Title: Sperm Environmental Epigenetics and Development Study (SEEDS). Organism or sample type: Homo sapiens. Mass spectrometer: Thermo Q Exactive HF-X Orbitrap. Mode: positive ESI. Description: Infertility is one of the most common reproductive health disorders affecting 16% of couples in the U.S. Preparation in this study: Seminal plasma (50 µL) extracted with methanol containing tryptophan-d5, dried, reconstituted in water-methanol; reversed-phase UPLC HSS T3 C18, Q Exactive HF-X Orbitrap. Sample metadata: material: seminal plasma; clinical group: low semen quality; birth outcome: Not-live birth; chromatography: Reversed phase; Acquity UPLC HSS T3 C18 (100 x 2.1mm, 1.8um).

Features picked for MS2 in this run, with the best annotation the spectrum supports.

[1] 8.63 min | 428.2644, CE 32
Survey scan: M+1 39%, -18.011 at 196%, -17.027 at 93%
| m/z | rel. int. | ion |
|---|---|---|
| 67.0542 | 60 | C5H7+ |
| 81.0699 | 72 | C6H9+ |
| 82.0286 | 76 | C4H4NO+ |
| 84.0804 | 66 | C5H10N+ |
| 93.0695 | 84 | C7H9+ |
| 95.0857 | 93 | C7H11+ |
| 110.0717 | 63 |  |
| 121.1009 | 71 | C9H13+ |
| 128.0347 | 378 | C5H6NO3+ |
| 133.1027 | 63 |  |
| 135.1170 | 70 | C10H15+ |
| 175.1139 | 89 |  |
| 263.2001 | 132 | C17H27O2+ |
| 273.1856 | 81 |  |
| 299.2002 | 161 | C20H27O2+ |
| 317.2125 | 208 | C20H29O3+ |
| 346.2369 | 149 | C21H32NO3+ |
| 392.2394 | 191 |  |
| 404.7340 | 71 |  |
| 410.2539 | 999 | C22H36NO6+ |
Call: The ion is C22H38NO7+.

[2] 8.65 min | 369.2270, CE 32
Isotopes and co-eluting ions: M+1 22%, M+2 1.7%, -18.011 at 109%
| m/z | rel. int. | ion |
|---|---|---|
| 67.0546 | 201 | C5H7+ |
| 79.0546 | 202 | C6H7+ |
| 81.0701 | 278 | C6H9+ |
| 91.0544 | 243 | C7H7+ |
| 93.0697 | 238 | C7H9+ |
| 95.0492 | 219 | C6H7O+ |
| 95.0857 | 264 | C7H11+ |
| 105.0704 | 212 | C8H9+ |
| 107.0859 | 197 | C8H11+ |
| 119.0858 | 339 | C9H11+ |
| 121.1005 | 221 | C9H13+ |
| 131.0854 | 317 | C10H11+ |
| 135.1167 | 191 | C10H15+ |
| 143.0858 | 200 | C11H11+ |
| 145.1017 | 395 | C11H13+ |
| 157.1002 | 215 |  |
| 159.1171 | 211 | C12H15+ |
| 171.1172 | 190 | C13H15+ |
| 199.1117 | 233 | C14H15O+ |
| 261.1884 | 279 |  |
| 271.1695 | 289 | C18H23O2+ |
| 279.1747 | 192 | C20H23O+ |
| 287.2010 | 213 | C19H27O2+ |
| 289.1784 | 198 |  |
| 297.1852 | 595 | C20H25O2+ |
| 315.1962 | 642 | C20H27O3+ |
| 333.2058 | 999 | C20H29O4+ |
| 351.2184 | 222 |  |
Call: Likely formula C20H32O6 ([M+H]+, ion C20H33O6+).

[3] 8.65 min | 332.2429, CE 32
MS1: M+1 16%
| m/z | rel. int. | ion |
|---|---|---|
| 60.0810 | 93 | C3H10N+ |
| 69.0701 | 30 |  |
| 85.0285 | 882 | C4H5O2+ |
| 97.0646 | 29 |  |
| 135.1169 | 135 | C10H15+ |
| 144.1022 | 39 | C7H14NO2+ |
| 153.1275 | 191 | C10H17O+ |
| 171.1384 | 96 | C10H19O2+ |
| 255.1592 | 129 | C14H23O4+ |
| 332.2432 | 999 | C17H34NO5+ precursor |
Call: acylcarnitine; CAR 10:0;O; C17H33NO5; [M+H]+.

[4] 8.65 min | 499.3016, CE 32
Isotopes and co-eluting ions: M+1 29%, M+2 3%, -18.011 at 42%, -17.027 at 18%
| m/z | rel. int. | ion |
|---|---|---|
| 81.0698 | 66 | C6H9+ |
| 84.0445 | 101 | C4H6NO+ |
| 93.0699 | 54 | C7H9+ |
| 95.0859 | 52 | C7H11+ |
| 107.0856 | 45 | C8H11+ |
| 121.1013 | 64 | C9H13+ |
| 130.0501 | 125 | C5H8NO3+ |
| 135.1165 | 67 | C10H15+ |
| 145.1014 | 46 | C11H13+ |
| 147.0771 | 82 | C5H11N2O3+ |
| 147.1167 | 39 |  |
| 154.0503 | 41 | C7H8NO3+ |
| 156.0652 | 108 | C7H10NO3+ |
| 157.0611 | 68 | C6H9N2O3+ |
| 171.0786 | 39 |  |
| 173.0926 | 128 | C7H13N2O3+ |
| 182.0447 | 116 | C8H8NO4+ |
| 187.1494 | 41 |  |
| 199.0723 | 67 | C8H11N2O4+ |
| 263.2008 | 51 | C17H27O2+ |
| 299.2006 | 110 |  |
| 316.2283 | 41 | C20H30NO2+ |
| 334.2376 | 58 | C20H32NO3+ |
| 352.2488 | 75 | C20H34NO4+ |
| 382.2388 | 52 | C24H32NO3+ |
| 400.2492 | 81 | C24H34NO4+ |
| 463.2789 | 57 | C25H39N2O6+ |
| 481.2913 | 999 | C25H41N2O7+ |
Call: Likely formula C25H42N2O8 ([M+H]+, ion C25H43N2O8+).

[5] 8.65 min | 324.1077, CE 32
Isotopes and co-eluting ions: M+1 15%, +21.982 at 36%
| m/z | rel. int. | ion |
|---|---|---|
| 148.0758 | 999 | C9H10NO+ |
| 324.1072 | 53 | C15H18NO7+ precursor |
Call: Likely formula C15H17NO7 ([M+H]+, ion C15H18NO7+).

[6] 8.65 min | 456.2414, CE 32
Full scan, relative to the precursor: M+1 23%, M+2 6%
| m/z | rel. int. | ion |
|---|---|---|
| 81.0700 | 209 | C6H9+ |
| 85.0648 | 108 | C5H9O+ |
| 93.0699 | 119 | C7H9+ |
| 95.0854 | 166 | C7H11+ |
| 99.0808 | 192 | C6H11O+ |
| 117.0701 | 119 | C9H9+ |
| 129.0701 | 129 | C10H9+ |
| 131.0858 | 248 | C10H11+ |
| 133.1015 | 108 | C10H13+ |
| 143.0858 | 159 | C11H11+ |
| 145.1013 | 185 | C11H13+ |
| 148.0432 | 235 | C5H10NO2S+ |
| 157.1015 | 219 | C12H13+ |
| 159.1177 | 128 | C12H15+ |
| 169.1009 | 147 | C13H13+ |
| 171.1167 | 226 | C13H15+ |
| 183.1173 | 145 | C14H15+ |
| 185.1335 | 125 | C14H17+ |
| 187.1119 | 111 | C13H15O+ |
| 197.1336 | 153 | C15H17+ |
| 201.1251 | 127 |  |
| 259.1689 | 199 | C17H23O2+ |
| 263.1810 | 136 |  |
| 273.1837 | 108 |  |
| 281.1899 | 318 | C20H25O+ |
| 299.2008 | 999 | C20H27O2+ |
| 317.2110 | 874 | C20H29O3+ |
| 438.2340 | 337 |  |
Call: The ion is C23H38NO6S+.

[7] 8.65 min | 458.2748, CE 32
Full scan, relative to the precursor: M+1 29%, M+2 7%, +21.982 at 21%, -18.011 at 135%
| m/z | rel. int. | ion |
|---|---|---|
| 70.0289 | 39 |  |
| 72.0810 | 64 | C4H10N+ |
| 79.0545 | 36 |  |
| 81.0701 | 84 | C6H9+ |
| 88.0395 | 40 |  |
| 93.0701 | 65 | C7H9+ |
| 95.0854 | 52 | C7H11+ |
| 106.0506 | 45 | C3H8NO3+ |
| 107.0854 | 43 | C8H11+ |
| 112.0399 | 51 | C5H6NO2+ |
| 116.0344 | 516 | C4H6NO3+ |
| 119.0859 | 43 | C9H11+ |
| 121.1014 | 88 | C9H13+ |
| 132.0652 | 58 | C5H10NO3+ |
| 133.1013 | 46 | C10H13+ |
| 135.1166 | 87 | C10H15+ |
| 147.1167 | 47 | C11H15+ |
| 158.0448 | 277 | C6H8NO4+ |
| 175.1127 | 39 |  |
| 187.1490 | 42 | C14H19+ |
| 245.1898 | 40 |  |
| 263.2009 | 121 | C17H27O2+ |
| 273.1844 | 36 |  |
| 299.1977 | 48 |  |
| 317.2108 | 55 | C20H29O3+ |
| 414.2025 | 39 |  |
| 422.2570 | 132 |  |
| 440.2648 | 999 | C23H38NO7+ |
Call: Ion formula probably C23H40NO8+.

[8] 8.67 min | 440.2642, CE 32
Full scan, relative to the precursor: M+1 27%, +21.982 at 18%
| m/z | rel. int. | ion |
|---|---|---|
| 70.0289 | 50 | C3H4NO+ |
| 79.0539 | 36 | C6H7+ |
| 81.0702 | 84 | C6H9+ |
| 88.0395 | 41 | C3H6NO2+ |
| 93.0698 | 65 | C7H9+ |
| 95.0853 | 57 | C7H11+ |
| 105.0697 | 35 | C8H9+ |
| 107.0858 | 40 | C8H11+ |
| 112.0397 | 128 | C5H6NO2+ |
| 116.0343 | 571 | C4H6NO3+ |
| 119.0854 | 43 | C9H11+ |
| 121.1018 | 76 | C9H13+ |
| 132.0666 | 55 | C5H10NO3+ |
| 135.1176 | 58 | C10H15+ |
| 145.1020 | 33 | C11H13+ |
| 147.1173 | 45 | C11H15+ |
| 158.0449 | 419 | C6H8NO4+ |
| 245.1912 | 39 | C17H25O+ |
| 263.2016 | 86 | C17H27O2+ |
| 273.1862 | 44 | C18H25O2+ |
| 299.2017 | 37 | C20H27O2+ |
| 358.2368 | 52 | C22H32NO3+ |
| 376.2484 | 68 | C22H34NO4+ |
| 394.2610 | 46 |  |
| 404.2419 | 70 |  |
| 422.2545 | 190 | C23H36NO6+ |
| 423.1477 | 75 |  |
| 440.2650 | 999 | C23H38NO7+ precursor |
Call: Ion formula probably C23H38NO7+.

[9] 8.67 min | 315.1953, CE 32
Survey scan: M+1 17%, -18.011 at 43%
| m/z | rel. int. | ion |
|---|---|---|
| 81.0702 | 101 | C6H9+ |
| 93.0697 | 83 | C7H9+ |
| 105.0703 | 80 | C8H9+ |
| 107.0862 | 69 | C8H11+ |
| 117.0698 | 70 | C9H9+ |
| 123.0806 | 98 | C8H11O+ |
| 129.0700 | 81 | C10H9+ |
| 131.0855 | 99 | C10H11+ |
| 133.0649 | 68 | C9H9O+ |
| 143.0854 | 88 | C11H11+ |
| 145.1015 | 92 | C11H13+ |
| 155.0859 | 71 | C12H11+ |
| 157.1017 | 99 | C12H13+ |
| 169.1022 | 88 | C13H13+ |
| 171.1171 | 73 | C13H15+ |
| 173.0964 | 112 | C12H13O+ |
| 185.0963 | 105 | C13H13O+ |
| 187.1124 | 89 | C13H15O+ |
| 195.1174 | 93 | C15H15+ |
| 199.1117 | 127 | C14H15O+ |
| 201.1277 | 86 | C14H17O+ |
| 213.1268 | 165 | C15H17O+ |
| 231.1380 | 88 | C15H19O2+ |
| 261.1638 | 79 | C20H21+ |
| 269.1909 | 68 | C19H25O+ |
| 279.1734 | 174 |  |
| 297.1850 | 495 | C20H25O2+ |
| 315.1966 | 999 | C20H27O3+ precursor |
Call: The ion is C20H27O3+.
Possible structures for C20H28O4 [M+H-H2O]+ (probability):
- PGB3 (LMFA03010141), CCC=CCC(O)C=CC1=C(CC=CCCCC(=O)O)C(=O)CC1 (0.15)
- not listed (0.85)

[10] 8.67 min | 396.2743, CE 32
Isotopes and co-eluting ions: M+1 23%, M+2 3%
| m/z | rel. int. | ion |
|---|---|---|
| 55.0183 | 8 | C3H3O+ |
| 55.0546 | 11 | C4H7+ |
| 67.0545 | 10 | C5H7+ |
| 69.0697 | 6 | C5H9+ |
| 83.0856 | 26 | C6H11+ |
| 91.0540 | 6 | C7H7+ |
| 93.0700 | 37 | C7H9+ |
| 99.0597 | 8 |  |
| 99.0767 | 6 |  |
| 111.0805 | 22 | C7H11O+ |
| 129.0911 | 8 | C7H13O2+ |
| 250.1809 | 6 | C15H24NO2+ |
| 254.1752 | 8 | C14H24NO3+ |
| 266.1735 | 7 |  |
| 268.1906 | 88 | C15H26NO3+ |
| 336.2542 | 20 | C20H34NO3+ |
| 378.2641 | 18 | C22H36NO4+ |
| 396.2747 | 999 | C22H38NO5+ precursor |
Call: The ion is C22H38NO5+.

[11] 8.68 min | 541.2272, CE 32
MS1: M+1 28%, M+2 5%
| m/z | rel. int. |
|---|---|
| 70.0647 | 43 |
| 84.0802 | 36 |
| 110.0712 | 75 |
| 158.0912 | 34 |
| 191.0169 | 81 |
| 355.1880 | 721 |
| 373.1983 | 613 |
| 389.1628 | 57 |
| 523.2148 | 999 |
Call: No annotation.

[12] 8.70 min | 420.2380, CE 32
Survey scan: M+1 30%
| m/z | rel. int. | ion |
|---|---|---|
| 69.0700 | 26 | C5H9+ |
| 81.0700 | 28 | C6H9+ |
| 148.0759 | 15 | C9H10NO+ |
| 160.0758 | 73 | C10H10NO+ |
| 161.0829 | 17 | C10H11NO+• |
| 162.0914 | 10 | C10H12NO+ |
| 165.0779 | 16 | C9H11NO2+• |
| 178.0866 | 122 | C10H12NO2+ |
| 184.0763 | 18 | C12H10NO+ |
| 186.0921 | 30 | C12H12NO+ |
| 212.1062 | 10 | C14H14NO+ |
| 226.1222 | 11 | C15H16NO+ |
| 236.1072 | 12 |  |
| 240.1377 | 12 | C16H18NO+ |
| 252.1374 | 15 |  |
| 254.1144 | 15 | C13H18O5+• |
| 257.1423 | 14 |  |
| 258.1488 | 47 | C16H20NO2+ |
| 268.1317 | 20 | C14H20O5+• |
| 270.1488 | 20 | C17H20NO2+ |
| 282.1487 | 27 |  |
| 286.1428 | 10 |  |
| 293.1619 | 13 | C16H23NO4+• |
| 348.1970 | 25 | C23H26NO2+ |
| 366.2054 | 32 | C23H28NO3+ |
| 384.2178 | 57 | C23H30NO4+ |
| 402.2270 | 64 | C23H32NO5+ |
| 420.2379 | 999 | C23H34NO6+ precursor |
Call: The ion is C23H34NO6+.

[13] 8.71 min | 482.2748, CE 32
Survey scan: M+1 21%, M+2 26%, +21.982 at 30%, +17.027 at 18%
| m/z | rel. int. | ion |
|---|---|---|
| 72.0810 | 41 | C4H10N+ |
| 79.0545 | 39 | C6H7+ |
| 81.0703 | 63 | C6H9+ |
| 84.0445 | 70 | C4H6NO+ |
| 93.0700 | 66 | C7H9+ |
| 95.0854 | 42 | C7H11+ |
| 107.0864 | 39 | C8H11+ |
| 108.0444 | 38 | C6H6NO+ |
| 110.0721 | 41 |  |
| 121.1013 | 65 | C9H13+ |
| 130.0494 | 36 | C5H8NO3+ |
| 135.1175 | 48 | C10H15+ |
| 136.0396 | 54 | C7H6NO2+ |
| 145.1025 | 43 |  |
| 154.0504 | 77 | C7H8NO3+ |
| 174.0760 | 40 | C7H12NO4+ |
| 182.0447 | 176 | C8H8NO4+ |
| 200.0555 | 207 | C8H10NO5+ |
| 201.1243 | 64 |  |
| 263.2010 | 73 | C17H27O2+ |
| 273.1845 | 36 | C18H25O2+ |
| 299.2002 | 70 | C20H27O2+ |
| 382.2441 | 38 | C17H36NO8+ |
| 400.2495 | 57 | C24H34NO4+ |
| 418.2640 | 48 |  |
| 436.2694 | 45 | C24H38NO6+ |
| 464.2638 | 156 | C25H38NO7+ |
| 482.2770 | 999 | C25H40NO8+ precursor |
Call: Ion formula probably C25H40NO8+.

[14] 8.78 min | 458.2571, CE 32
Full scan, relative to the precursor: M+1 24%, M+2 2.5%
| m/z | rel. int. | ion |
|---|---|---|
| 67.0543 | 62 | C5H7+ |
| 81.0700 | 126 | C6H9+ |
| 85.0648 | 82 | C5H9O+ |
| 93.0700 | 96 | C7H9+ |
| 95.0857 | 97 | C7H11+ |
| 105.0700 | 107 | C8H9+ |
| 107.0858 | 80 | C8H11+ |
| 117.0700 | 77 | C9H9+ |
| 119.0851 | 82 | C9H11+ |
| 122.0268 | 71 | C3H8NO2S+ |
| 131.0857 | 200 | C10H11+ |
| 133.1008 | 97 | C10H13+ |
| 143.0856 | 62 | C11H11+ |
| 145.1014 | 234 | C11H13+ |
| 147.1168 | 88 | C11H15+ |
| 148.0430 | 191 | C5H10NO2S+ |
| 157.1022 | 79 | C12H13+ |
| 159.1170 | 132 | C12H15+ |
| 171.1171 | 107 | C13H15+ |
| 173.1322 | 97 | C13H17+ |
| 185.1329 | 112 | C14H17+ |
| 261.1849 | 182 | C17H25O2+ |
| 265.1932 | 60 |  |
| 283.2062 | 243 | C20H27O+ |
| 301.2162 | 999 | C20H29O2+ |
| 319.2266 | 465 | C20H31O3+ |
| 440.2459 | 215 | C23H38NO5S+ |
| 458.2556 | 439 | C23H40NO6S+ precursor |
Call: The ion is C23H40NO6S+.

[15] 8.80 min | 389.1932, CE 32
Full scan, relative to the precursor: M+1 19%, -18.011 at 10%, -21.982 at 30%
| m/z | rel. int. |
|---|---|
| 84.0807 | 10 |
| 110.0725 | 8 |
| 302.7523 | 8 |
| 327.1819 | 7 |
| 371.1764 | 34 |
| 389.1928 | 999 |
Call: Unassigned.

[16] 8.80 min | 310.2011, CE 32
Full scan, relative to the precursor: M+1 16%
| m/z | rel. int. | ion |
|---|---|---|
| 60.0809 | 47 | C3H10N+ |
| 79.0543 | 43 | C6H7+ |
| 81.0700 | 71 | C6H9+ |
| 85.0285 | 999 | C4H5O2+ |
| 93.0700 | 61 | C7H9+ |
| 103.0389 | 36 |  |
| 105.0700 | 57 | C8H9+ |
| 107.0856 | 37 |  |
| 110.0713 | 40 |  |
| 121.1013 | 102 | C9H13+ |
| 131.0854 | 63 | C10H11+ |
| 144.1023 | 34 |  |
| 149.0963 | 55 | C10H13O+ |
| 157.0499 | 103 | C7H9O4+ |
| 251.1278 | 120 | C14H19O4+ |
| 310.2015 | 618 | C17H28NO4+ precursor |
Call: Fragments are those of a acylcarnitine. Mass fits CAR 10:3, C17H27NO4, as [M+H]+. The chain is known only by its carbons and double bonds.

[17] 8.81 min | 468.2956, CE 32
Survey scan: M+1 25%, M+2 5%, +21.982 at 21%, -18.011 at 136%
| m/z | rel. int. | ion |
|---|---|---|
| 50.0291 | 36 |  |
| 81.0700 | 66 | C6H9+ |
| 91.0546 | 34 |  |
| 93.0701 | 48 | C7H9+ |
| 98.0961 | 42 | C6H12N+ |
| 105.0697 | 45 | C8H9+ |
| 110.0717 | 72 |  |
| 119.0855 | 54 | C9H11+ |
| 121.1017 | 33 |  |
| 124.0757 | 127 | C7H10NO+ |
| 131.0870 | 33 |  |
| 133.1019 | 32 |  |
| 142.0862 | 60 | C7H12NO2+ |
| 144.1021 | 49 | C7H14NO2+ |
| 159.1172 | 50 | C12H15+ |
| 169.1022 | 33 |  |
| 170.0812 | 317 | C8H12NO3+ |
| 185.1351 | 38 |  |
| 208.8801 | 40 |  |
| 225.1649 | 35 |  |
| 261.1860 | 63 | C17H25O2+ |
| 280.9411 | 37 |  |
| 386.2691 | 33 |  |
| 404.2786 | 49 | C24H38NO4+ |
| 414.2585 | 52 |  |
| 432.2752 | 193 | C25H38NO5+ |
| 450.2859 | 999 | C25H40NO6+ |
| 468.2917 | 187 | C25H42NO7+ precursor |
Call: The ion is C25H42NO7+.

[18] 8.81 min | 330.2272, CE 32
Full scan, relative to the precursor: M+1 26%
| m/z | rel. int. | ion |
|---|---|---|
| 60.0811 | 66 | C3H10N+ |
| 67.0544 | 132 | C5H7+ |
| 85.0285 | 91 | C4H5O2+ |
| 109.1014 | 745 | C8H13+ |
| 127.1120 | 381 | C8H15O+ |
| 144.1020 | 32 | C7H14NO2+ |
| 145.0496 | 37 | C6H9O4+ |
| 271.1541 | 90 | C14H23O5+ |
| 330.2276 | 999 | C17H32NO5+ precursor |
Call: The ion is C17H32NO5+.

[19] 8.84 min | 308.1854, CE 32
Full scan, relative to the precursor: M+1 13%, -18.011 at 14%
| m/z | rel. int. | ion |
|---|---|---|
| 85.0285 | 999 | C4H5O2+ |
| 123.0447 | 49 | C7H7O2+ |
| 147.0804 | 327 | C10H11O+ |
| 165.0915 | 282 | C10H13O2+ |
| 208.8847 | 50 |  |
| 218.8692 | 46 |  |
| 249.1114 | 501 | C14H17O4+ |
| 262.8947 | 61 |  |
| 308.1867 | 795 | C17H26NO4+ precursor |
Call: The ion is C17H26NO4+.

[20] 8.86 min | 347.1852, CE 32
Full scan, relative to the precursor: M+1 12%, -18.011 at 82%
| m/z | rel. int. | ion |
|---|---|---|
| 69.0700 | 97 | C5H9+ |
| 81.0700 | 379 | C6H9+ |
| 99.0808 | 179 | C6H11O+ |
| 107.0494 | 141 | C7H7O+ |
| 109.0652 | 130 | C7H9O+ |
| 136.0761 | 72 |  |
| 143.0850 | 78 | C11H11+ |
| 157.1015 | 82 | C12H13+ |
| 159.0813 | 75 | C11H11O+ |
| 169.1020 | 95 | C13H13+ |
| 173.0974 | 105 |  |
| 175.1128 | 94 | C12H15O+ |
| 185.0976 | 199 |  |
| 199.1139 | 118 |  |
| 201.0906 | 73 | C13H13O2+ |
| 203.1081 | 179 |  |
| 215.1087 | 258 |  |
| 217.1228 | 135 | C14H17O2+ |
| 219.1049 | 84 |  |
| 227.1080 | 120 |  |
| 231.1018 | 71 | C14H15O3+ |
| 233.1180 | 197 | C14H17O3+ |
| 245.1180 | 191 | C15H17O3+ |
| 283.1685 | 111 | C19H23O2+ |
| 293.1560 | 158 |  |
| 311.1641 | 410 | C20H23O3+ |
| 329.1742 | 897 | C20H25O4+ |
| 347.1844 | 999 | C20H27O5+ precursor |
Call: The ion is C20H27O5+.
